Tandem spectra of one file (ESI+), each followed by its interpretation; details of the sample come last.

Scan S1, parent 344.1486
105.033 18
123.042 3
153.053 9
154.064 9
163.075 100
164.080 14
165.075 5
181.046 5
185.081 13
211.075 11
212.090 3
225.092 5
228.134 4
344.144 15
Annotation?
Composition C19H22NO5+; not identified further. It comes off at 1.7 min.
Peak assignments: 105.033 = C7H5O+; 154.064 = C11H8N+; 163.075 = C10H11O2+; 165.075 = C6H13O5+; 211.075 = C14H11O2+; 344.144 = precursor

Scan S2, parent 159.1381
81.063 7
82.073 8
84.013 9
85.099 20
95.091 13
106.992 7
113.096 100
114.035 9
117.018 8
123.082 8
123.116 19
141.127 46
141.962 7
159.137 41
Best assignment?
C9H19O2+; most likely C9H18O2 as [M+H]+. No structure assigned. It comes off at 2.6 min.
Candidates for C9H18O2 [M+H]+, with the chance of each: 0.13 1,1-Diethoxycyclopentane, CCOC1(OCC)CCCC1; 0.87 none of these
Peak assignments: 113.096 = C7H13O+; 123.116 = C9H15+; 141.127 = C9H17O+; 159.137 = precursor

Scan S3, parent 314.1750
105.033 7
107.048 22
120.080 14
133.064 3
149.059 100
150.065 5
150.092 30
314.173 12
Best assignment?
Composition C19H24NO3+; not identified further. It comes off at 2.6 min.
Peak assignments: 105.033 = C7H5O+; 107.048 = C7H7O+; 120.080 = C8H10N+; 149.059 = C9H9O2+; 314.173 = precursor

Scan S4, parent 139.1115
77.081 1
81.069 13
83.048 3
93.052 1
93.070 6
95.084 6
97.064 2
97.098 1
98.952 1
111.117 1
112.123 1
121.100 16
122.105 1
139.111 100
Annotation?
Composition C9H15O+; not identified further. It comes off at 3.0 min.
Peak assignments: 81.069 = C6H9+; 83.048 = C5H7O+; 93.070 = C7H9+; 97.064 = C6H9O+; 111.117 = C8H15+; 121.100 = C9H13+; 139.111 = precursor

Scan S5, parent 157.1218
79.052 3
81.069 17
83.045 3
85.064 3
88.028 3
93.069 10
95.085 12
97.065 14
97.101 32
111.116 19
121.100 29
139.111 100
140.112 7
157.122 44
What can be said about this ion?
C9H17O2+; most likely C9H16O2 as [M+H]+. No structure assigned. Class: Lactones. It comes off at 3.0 min.
Candidates for C9H16O2 [M+H]+, with the chance of each: 0.25 Delta-nonalactone, CCCCC1CCCC(=O)O1; 0.07 -Nonanolactone, CCCCCC1CCC(=O)O1; 0.06 3-Methyl-4-octanolide, CCCCC1OC(=O)CC1C; 0.62 none of these
Peak assignments: 81.069 = C6H9+; 93.069 = C7H9+; 95.085 = C7H11+; 97.065 = C6H9O+; 97.101 = C7H13+; 111.116 = C8H15+; 121.100 = C9H13+; 139.111 = C9H15O+; 157.122 = precursor

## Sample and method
Organism or sample type: Homo sapiens
Mass spectrometer: maXis
Material: feces
Dataset: Danone fermentation study
